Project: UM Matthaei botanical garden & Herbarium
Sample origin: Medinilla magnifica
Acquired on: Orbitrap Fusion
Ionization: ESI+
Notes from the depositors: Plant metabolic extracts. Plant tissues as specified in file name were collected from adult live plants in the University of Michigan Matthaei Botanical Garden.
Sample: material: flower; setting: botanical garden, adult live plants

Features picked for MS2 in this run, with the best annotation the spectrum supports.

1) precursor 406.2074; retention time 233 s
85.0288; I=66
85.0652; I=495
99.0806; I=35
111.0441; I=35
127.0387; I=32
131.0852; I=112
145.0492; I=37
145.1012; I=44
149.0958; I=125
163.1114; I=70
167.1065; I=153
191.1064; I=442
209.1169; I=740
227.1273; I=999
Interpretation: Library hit: 12:4+3O fatty acyl hexoside; C18H28O9; [M+NH4]+; OC1C(OCCC=CCC2C(=O)CCC2CC(=O)O)OC(CO)C(O)C1O. A positional isomer or stereoisomer could give the same spectrum. Compound class: Lipids and lipid-like molecules > Fatty Acyls.
Assigned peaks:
- m/z 227.1273 C12H19O4+
- m/z 209.1169 C12H17O3+
- m/z 191.1064 C12H15O2+
- m/z 167.1065 C10H15O2+
- m/z 163.1114 C11H15O+
- m/z 149.0958 C10H13O+
- m/z 145.1012 C11H13+
- m/z 145.0492 C6H9O4+
- m/z 131.0852 C10H11+
- m/z 127.0387 C6H7O3+
- m/z 111.0441 C6H7O2+
- m/z 99.0806 C6H11O+
- m/z 85.0652 C5H9O+
- m/z 85.0288 C4H5O2+

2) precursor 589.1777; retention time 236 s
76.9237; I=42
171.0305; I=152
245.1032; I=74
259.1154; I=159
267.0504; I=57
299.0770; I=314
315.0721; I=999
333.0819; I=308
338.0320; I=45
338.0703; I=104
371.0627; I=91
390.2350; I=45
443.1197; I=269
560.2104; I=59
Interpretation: Unassigned.

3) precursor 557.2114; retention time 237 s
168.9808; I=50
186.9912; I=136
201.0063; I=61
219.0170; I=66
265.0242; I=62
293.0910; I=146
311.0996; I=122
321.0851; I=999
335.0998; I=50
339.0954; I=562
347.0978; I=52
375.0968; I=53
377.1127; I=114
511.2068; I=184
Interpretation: Not annotated.

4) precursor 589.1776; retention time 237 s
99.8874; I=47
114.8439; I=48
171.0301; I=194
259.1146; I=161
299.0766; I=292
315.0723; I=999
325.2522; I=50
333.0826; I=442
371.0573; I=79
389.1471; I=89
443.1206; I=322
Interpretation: No confident match or formula.

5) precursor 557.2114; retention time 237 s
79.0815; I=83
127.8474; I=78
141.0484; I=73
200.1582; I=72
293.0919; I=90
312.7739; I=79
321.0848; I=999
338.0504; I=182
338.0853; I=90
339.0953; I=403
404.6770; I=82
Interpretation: No annotation.

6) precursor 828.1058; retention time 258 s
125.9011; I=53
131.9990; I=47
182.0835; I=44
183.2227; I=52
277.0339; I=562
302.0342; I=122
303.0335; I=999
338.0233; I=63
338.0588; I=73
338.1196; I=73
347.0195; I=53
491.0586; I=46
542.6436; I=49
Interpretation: No confident match or formula.

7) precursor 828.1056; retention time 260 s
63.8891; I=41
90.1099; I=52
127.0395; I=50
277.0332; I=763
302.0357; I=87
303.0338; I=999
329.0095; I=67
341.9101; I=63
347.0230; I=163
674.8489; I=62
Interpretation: No confident match or formula.

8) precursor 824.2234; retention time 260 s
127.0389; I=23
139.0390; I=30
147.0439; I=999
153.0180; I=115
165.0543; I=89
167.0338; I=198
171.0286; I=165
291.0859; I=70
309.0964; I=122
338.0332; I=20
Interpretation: Likely formula C36H38O21 ([M+NH4]+, ion C36H42NO21+).
Assigned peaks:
- m/z 309.0964 C15H17O7+
- m/z 291.0859 C15H15O6+
- m/z 171.0286 C7H7O5+
- m/z 167.0338 C8H7O4+
- m/z 165.0543 C9H9O3+
- m/z 153.0180 C7H5O4+
- m/z 147.0439 C9H7O2+

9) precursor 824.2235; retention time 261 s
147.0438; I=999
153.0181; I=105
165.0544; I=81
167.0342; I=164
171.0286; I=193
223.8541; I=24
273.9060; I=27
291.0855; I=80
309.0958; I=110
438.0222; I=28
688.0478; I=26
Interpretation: Likely formula C36H38O21 ([M+NH4]+, ion C36H42NO21+).
Assigned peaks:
- m/z 309.0958 C15H17O7+
- m/z 291.0855 C15H15O6+
- m/z 171.0286 C7H7O5+
- m/z 167.0342 C8H7O4+
- m/z 165.0544 C9H9O3+
- m/z 153.0181 C7H5O4+
- m/z 147.0438 C9H7O2+

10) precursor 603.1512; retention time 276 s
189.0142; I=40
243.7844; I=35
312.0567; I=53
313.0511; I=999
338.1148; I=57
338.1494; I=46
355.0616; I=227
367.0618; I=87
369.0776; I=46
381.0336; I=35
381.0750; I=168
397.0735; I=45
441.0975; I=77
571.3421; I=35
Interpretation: No annotation.

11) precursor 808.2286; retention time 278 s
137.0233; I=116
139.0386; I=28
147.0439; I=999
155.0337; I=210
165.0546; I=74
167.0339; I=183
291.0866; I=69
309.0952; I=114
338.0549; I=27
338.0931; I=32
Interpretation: Likely formula C36H38O20 ([M+NH4]+, ion C36H42NO20+).
Assigned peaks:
- m/z 291.0866 C15H15O6+
- m/z 167.0339 C8H7O4+
- m/z 165.0546 C9H9O3+
- m/z 155.0337 C7H7O4+
- m/z 147.0439 C9H7O2+
- m/z 137.0233 C7H5O3+

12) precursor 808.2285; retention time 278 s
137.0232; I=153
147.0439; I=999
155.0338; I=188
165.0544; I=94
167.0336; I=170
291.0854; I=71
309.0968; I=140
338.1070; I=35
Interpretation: Likely formula C36H38O20 ([M+NH4]+, ion C36H42NO20+).
Assigned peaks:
- m/z 309.0968 C15H17O7+
- m/z 291.0854 C15H15O6+
- m/z 167.0336 C8H7O4+
- m/z 165.0544 C9H9O3+
- m/z 155.0338 C7H7O4+
- m/z 147.0439 C9H7O2+
- m/z 137.0232 C7H5O3+

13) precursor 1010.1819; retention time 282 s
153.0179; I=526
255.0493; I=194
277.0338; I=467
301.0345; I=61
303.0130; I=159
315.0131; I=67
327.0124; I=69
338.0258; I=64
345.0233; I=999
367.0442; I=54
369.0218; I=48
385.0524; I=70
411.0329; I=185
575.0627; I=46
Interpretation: No confident match or formula.

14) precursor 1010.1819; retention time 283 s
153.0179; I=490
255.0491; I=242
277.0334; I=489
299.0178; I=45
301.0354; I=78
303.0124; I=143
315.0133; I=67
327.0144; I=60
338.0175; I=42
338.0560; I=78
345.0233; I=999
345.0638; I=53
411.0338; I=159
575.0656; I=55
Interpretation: Not annotated.

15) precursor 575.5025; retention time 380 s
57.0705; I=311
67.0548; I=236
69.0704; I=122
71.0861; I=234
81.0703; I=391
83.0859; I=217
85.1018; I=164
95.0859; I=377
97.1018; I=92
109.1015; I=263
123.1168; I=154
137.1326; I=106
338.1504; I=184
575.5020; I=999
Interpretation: Likely formula C37H68O5 ([M+H-H2O]+, ion C37H67O4+). Likely class: Glycerolipids.
Assigned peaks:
- m/z 575.5020 C37H67O4+ (precursor)
- m/z 137.1326 C10H17+
- m/z 123.1168 C9H15+
- m/z 109.1015 C8H13+
- m/z 97.1018 C7H13+
- m/z 95.0859 C7H11+
- m/z 85.1018 C6H13+
- m/z 83.0859 C6H11+
- m/z 81.0703 C6H9+
- m/z 71.0861 C5H11+
- m/z 69.0704 C5H9+
- m/z 67.0548 C5H7+
- m/z 57.0705 C4H9+

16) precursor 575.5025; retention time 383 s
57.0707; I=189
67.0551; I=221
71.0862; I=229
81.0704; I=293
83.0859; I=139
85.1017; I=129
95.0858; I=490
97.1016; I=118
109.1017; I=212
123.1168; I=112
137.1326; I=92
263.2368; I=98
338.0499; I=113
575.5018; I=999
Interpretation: Likely formula C37H68O5 ([M+H-H2O]+, ion C37H67O4+). Likely class: Glycerolipids.
Assigned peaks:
- m/z 575.5018 C37H67O4+ (precursor)
- m/z 263.2368 C18H31O+
- m/z 137.1326 C10H17+
- m/z 123.1168 C9H15+
- m/z 109.1017 C8H13+
- m/z 97.1016 C7H13+
- m/z 95.0858 C7H11+
- m/z 85.1017 C6H13+
- m/z 83.0859 C6H11+
- m/z 81.0704 C6H9+
- m/z 71.0862 C5H11+
- m/z 67.0551 C5H7+
- m/z 57.0707 C4H9+

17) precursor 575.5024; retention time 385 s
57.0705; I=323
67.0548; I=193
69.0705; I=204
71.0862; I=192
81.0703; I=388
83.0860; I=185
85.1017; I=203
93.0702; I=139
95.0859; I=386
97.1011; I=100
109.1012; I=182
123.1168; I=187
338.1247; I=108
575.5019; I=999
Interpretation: Likely formula C37H68O5 ([M+H-H2O]+, ion C37H67O4+).
Assigned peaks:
- m/z 575.5019 C37H67O4+ (precursor)
- m/z 123.1168 C9H15+
- m/z 109.1012 C8H13+
- m/z 97.1011 C7H13+
- m/z 95.0859 C7H11+
- m/z 93.0702 C7H9+
- m/z 85.1017 C6H13+
- m/z 83.0860 C6H11+
- m/z 81.0703 C6H9+
- m/z 71.0862 C5H11+
- m/z 69.0705 C5H9+
- m/z 67.0548 C5H7+
- m/z 57.0705 C4H9+

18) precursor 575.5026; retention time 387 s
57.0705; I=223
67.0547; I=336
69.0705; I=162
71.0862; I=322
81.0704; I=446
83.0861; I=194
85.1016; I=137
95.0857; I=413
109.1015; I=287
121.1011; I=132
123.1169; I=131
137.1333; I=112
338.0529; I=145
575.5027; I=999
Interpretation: Likely formula C37H68O5 ([M+H-H2O]+, ion C37H67O4+). Likely class: Glycerolipids.
Assigned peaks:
- m/z 575.5027 C37H67O4+ (precursor)
- m/z 137.1333 C10H17+
- m/z 123.1169 C9H15+
- m/z 121.1011 C9H13+
- m/z 109.1015 C8H13+
- m/z 95.0857 C7H11+
- m/z 85.1016 C6H13+
- m/z 83.0861 C6H11+
- m/z 81.0704 C6H9+
- m/z 71.0862 C5H11+
- m/z 69.0705 C5H9+
- m/z 67.0547 C5H7+
- m/z 57.0705 C4H9+

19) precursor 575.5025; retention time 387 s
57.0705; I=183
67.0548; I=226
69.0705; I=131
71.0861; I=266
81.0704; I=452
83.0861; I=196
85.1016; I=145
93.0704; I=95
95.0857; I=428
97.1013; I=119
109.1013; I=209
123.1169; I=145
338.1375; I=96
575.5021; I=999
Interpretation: Likely formula C37H68O5 ([M+H-H2O]+, ion C37H67O4+). Likely class: Glycerolipids.
Assigned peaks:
- m/z 575.5021 C37H67O4+ (precursor)
- m/z 123.1169 C9H15+
- m/z 109.1013 C8H13+
- m/z 97.1013 C7H13+
- m/z 95.0857 C7H11+
- m/z 93.0704 C7H9+
- m/z 85.1016 C6H13+
- m/z 83.0861 C6H11+
- m/z 81.0704 C6H9+
- m/z 71.0861 C5H11+
- m/z 69.0705 C5H9+
- m/z 67.0548 C5H7+
- m/z 57.0705 C4H9+

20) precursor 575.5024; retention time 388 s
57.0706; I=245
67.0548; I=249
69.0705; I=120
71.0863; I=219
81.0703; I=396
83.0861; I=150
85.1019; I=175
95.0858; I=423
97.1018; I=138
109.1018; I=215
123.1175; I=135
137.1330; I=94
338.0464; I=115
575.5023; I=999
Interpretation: Likely formula C37H68O5 ([M+H-H2O]+, ion C37H67O4+). Likely class: Glycerolipids.
Assigned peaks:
- m/z 575.5023 C37H67O4+ (precursor)
- m/z 137.1330 C10H17+
- m/z 123.1175 C9H15+
- m/z 109.1018 C8H13+
- m/z 97.1018 C7H13+
- m/z 95.0858 C7H11+
- m/z 85.1019 C6H13+
- m/z 83.0861 C6H11+
- m/z 81.0703 C6H9+
- m/z 71.0863 C5H11+
- m/z 69.0705 C5H9+
- m/z 67.0548 C5H7+
- m/z 57.0706 C4H9+

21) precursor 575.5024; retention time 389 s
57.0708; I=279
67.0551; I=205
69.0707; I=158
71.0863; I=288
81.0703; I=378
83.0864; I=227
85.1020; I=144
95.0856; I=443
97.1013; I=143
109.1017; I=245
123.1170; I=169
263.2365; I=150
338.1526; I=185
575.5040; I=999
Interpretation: Likely formula C37H68O5 ([M+H-H2O]+, ion C37H67O4+). Likely class: Glycerolipids.
Assigned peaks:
- m/z 575.5040 C37H67O4+ (precursor)
- m/z 263.2365 C18H31O+
- m/z 123.1170 C9H15+
- m/z 109.1017 C8H13+
- m/z 97.1013 C7H13+
- m/z 95.0856 C7H11+
- m/z 85.1020 C6H13+
- m/z 83.0864 C6H11+
- m/z 81.0703 C6H9+
- m/z 71.0863 C5H11+
- m/z 69.0707 C5H9+
- m/z 67.0551 C5H7+
- m/z 57.0708 C4H9+

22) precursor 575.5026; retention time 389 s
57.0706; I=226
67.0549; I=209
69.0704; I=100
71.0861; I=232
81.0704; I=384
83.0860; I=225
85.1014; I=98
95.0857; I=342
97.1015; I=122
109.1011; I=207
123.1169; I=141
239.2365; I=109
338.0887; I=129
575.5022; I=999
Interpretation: Likely formula C37H68O5 ([M+H-H2O]+, ion C37H67O4+). Likely class: Glycerolipids.
Assigned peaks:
- m/z 575.5022 C37H67O4+ (precursor)
- m/z 239.2365 C16H31O+
- m/z 123.1169 C9H15+
- m/z 109.1011 C8H13+
- m/z 97.1015 C7H13+
- m/z 95.0857 C7H11+
- m/z 85.1014 C6H13+
- m/z 83.0860 C6H11+
- m/z 81.0704 C6H9+
- m/z 71.0861 C5H11+
- m/z 69.0704 C5H9+
- m/z 67.0549 C5H7+
- m/z 57.0706 C4H9+

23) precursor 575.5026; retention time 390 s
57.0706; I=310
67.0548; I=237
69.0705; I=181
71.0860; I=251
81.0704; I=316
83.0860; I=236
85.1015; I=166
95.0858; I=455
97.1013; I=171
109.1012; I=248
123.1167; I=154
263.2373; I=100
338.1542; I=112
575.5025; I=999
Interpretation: Likely formula C37H68O5 ([M+H-H2O]+, ion C37H67O4+). Likely class: Glycerolipids.
Assigned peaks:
- m/z 575.5025 C37H67O4+ (precursor)
- m/z 263.2373 C18H31O+
- m/z 123.1167 C9H15+
- m/z 109.1012 C8H13+
- m/z 97.1013 C7H13+
- m/z 95.0858 C7H11+
- m/z 85.1015 C6H13+
- m/z 83.0860 C6H11+
- m/z 81.0704 C6H9+
- m/z 71.0860 C5H11+
- m/z 69.0705 C5H9+
- m/z 67.0548 C5H7+
- m/z 57.0706 C4H9+

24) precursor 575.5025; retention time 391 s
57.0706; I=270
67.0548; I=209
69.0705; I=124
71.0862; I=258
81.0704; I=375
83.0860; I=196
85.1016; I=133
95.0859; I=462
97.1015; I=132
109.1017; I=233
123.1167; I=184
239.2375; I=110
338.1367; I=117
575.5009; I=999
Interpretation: Likely formula C37H68O5 ([M+H-H2O]+, ion C37H67O4+). Likely class: Glycerolipids.
Assigned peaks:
- m/z 575.5009 C37H67O4+ (precursor)
- m/z 239.2375 C16H31O+
- m/z 123.1167 C9H15+
- m/z 109.1017 C8H13+
- m/z 97.1015 C7H13+
- m/z 95.0859 C7H11+
- m/z 85.1016 C6H13+
- m/z 83.0860 C6H11+
- m/z 81.0704 C6H9+
- m/z 71.0862 C5H11+
- m/z 69.0705 C5H9+
- m/z 67.0548 C5H7+
- m/z 57.0706 C4H9+

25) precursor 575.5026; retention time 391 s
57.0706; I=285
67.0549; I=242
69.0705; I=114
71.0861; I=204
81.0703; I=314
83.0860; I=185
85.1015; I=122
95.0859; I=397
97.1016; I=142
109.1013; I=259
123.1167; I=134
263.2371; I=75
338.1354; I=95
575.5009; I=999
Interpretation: Likely formula C37H68O5 ([M+H-H2O]+, ion C37H67O4+).
Assigned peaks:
- m/z 575.5009 C37H67O4+ (precursor)
- m/z 263.2371 C18H31O+
- m/z 123.1167 C9H15+
- m/z 109.1013 C8H13+
- m/z 97.1016 C7H13+
- m/z 95.0859 C7H11+
- m/z 85.1015 C6H13+
- m/z 83.0860 C6H11+
- m/z 81.0703 C6H9+
- m/z 71.0861 C5H11+
- m/z 69.0705 C5H9+
- m/z 67.0549 C5H7+
- m/z 57.0706 C4H9+

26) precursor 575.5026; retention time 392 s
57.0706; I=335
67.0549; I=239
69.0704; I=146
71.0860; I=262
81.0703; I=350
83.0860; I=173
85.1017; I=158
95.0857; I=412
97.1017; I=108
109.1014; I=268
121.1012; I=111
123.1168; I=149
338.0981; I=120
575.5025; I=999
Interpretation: Likely formula C37H68O5 ([M+H-H2O]+, ion C37H67O4+). Likely class: Glycerolipids.
Assigned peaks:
- m/z 575.5025 C37H67O4+ (precursor)
- m/z 123.1168 C9H15+
- m/z 121.1012 C9H13+
- m/z 109.1014 C8H13+
- m/z 97.1017 C7H13+
- m/z 95.0857 C7H11+
- m/z 85.1017 C6H13+
- m/z 83.0860 C6H11+
- m/z 81.0703 C6H9+
- m/z 71.0860 C5H11+
- m/z 69.0704 C5H9+
- m/z 67.0549 C5H7+
- m/z 57.0706 C4H9+

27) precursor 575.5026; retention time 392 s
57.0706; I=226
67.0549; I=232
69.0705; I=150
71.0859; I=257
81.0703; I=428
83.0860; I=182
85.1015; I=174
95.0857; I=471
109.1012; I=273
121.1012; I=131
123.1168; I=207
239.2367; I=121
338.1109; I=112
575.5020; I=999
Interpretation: Likely formula C37H68O5 ([M+H-H2O]+, ion C37H67O4+). Likely class: Glycerolipids.
Assigned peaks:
- m/z 575.5020 C37H67O4+ (precursor)
- m/z 239.2367 C16H31O+
- m/z 123.1168 C9H15+
- m/z 121.1012 C9H13+
- m/z 109.1012 C8H13+
- m/z 95.0857 C7H11+
- m/z 85.1015 C6H13+
- m/z 83.0860 C6H11+
- m/z 81.0703 C6H9+
- m/z 71.0859 C5H11+
- m/z 69.0705 C5H9+
- m/z 67.0549 C5H7+
- m/z 57.0706 C4H9+

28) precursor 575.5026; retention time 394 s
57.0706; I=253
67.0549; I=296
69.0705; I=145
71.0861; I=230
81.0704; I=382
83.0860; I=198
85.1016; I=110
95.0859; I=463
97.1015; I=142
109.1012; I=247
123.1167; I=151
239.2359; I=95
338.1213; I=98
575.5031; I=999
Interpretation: Likely formula C37H68O5 ([M+H-H2O]+, ion C37H67O4+).
Assigned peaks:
- m/z 575.5031 C37H67O4+ (precursor)
- m/z 239.2359 C16H31O+
- m/z 123.1167 C9H15+
- m/z 109.1012 C8H13+
- m/z 97.1015 C7H13+
- m/z 95.0859 C7H11+
- m/z 85.1016 C6H13+
- m/z 83.0860 C6H11+
- m/z 81.0704 C6H9+
- m/z 71.0861 C5H11+
- m/z 69.0705 C5H9+
- m/z 67.0549 C5H7+
- m/z 57.0706 C4H9+

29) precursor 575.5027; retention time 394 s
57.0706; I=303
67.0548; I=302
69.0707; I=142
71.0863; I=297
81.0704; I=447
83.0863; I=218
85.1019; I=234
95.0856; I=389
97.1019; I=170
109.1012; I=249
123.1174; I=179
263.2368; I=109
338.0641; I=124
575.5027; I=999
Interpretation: Likely formula C37H68O5 ([M+H-H2O]+, ion C37H67O4+). Likely class: Glycerolipids.
Assigned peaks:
- m/z 575.5027 C37H67O4+ (precursor)
- m/z 263.2368 C18H31O+
- m/z 123.1174 C9H15+
- m/z 109.1012 C8H13+
- m/z 97.1019 C7H13+
- m/z 95.0856 C7H11+
- m/z 85.1019 C6H13+
- m/z 83.0863 C6H11+
- m/z 81.0704 C6H9+
- m/z 71.0863 C5H11+
- m/z 69.0707 C5H9+
- m/z 67.0548 C5H7+
- m/z 57.0706 C4H9+

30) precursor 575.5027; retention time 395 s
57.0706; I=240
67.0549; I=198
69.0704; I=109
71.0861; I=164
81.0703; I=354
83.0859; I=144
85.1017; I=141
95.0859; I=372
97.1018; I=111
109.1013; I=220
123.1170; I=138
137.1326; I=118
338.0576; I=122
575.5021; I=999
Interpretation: Likely formula C37H68O5 ([M+H-H2O]+, ion C37H67O4+). Likely class: Glycerolipids.
Assigned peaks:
- m/z 575.5021 C37H67O4+ (precursor)
- m/z 137.1326 C10H17+
- m/z 123.1170 C9H15+
- m/z 109.1013 C8H13+
- m/z 97.1018 C7H13+
- m/z 95.0859 C7H11+
- m/z 85.1017 C6H13+
- m/z 83.0859 C6H11+
- m/z 81.0703 C6H9+
- m/z 71.0861 C5H11+
- m/z 69.0704 C5H9+
- m/z 67.0549 C5H7+
- m/z 57.0706 C4H9+
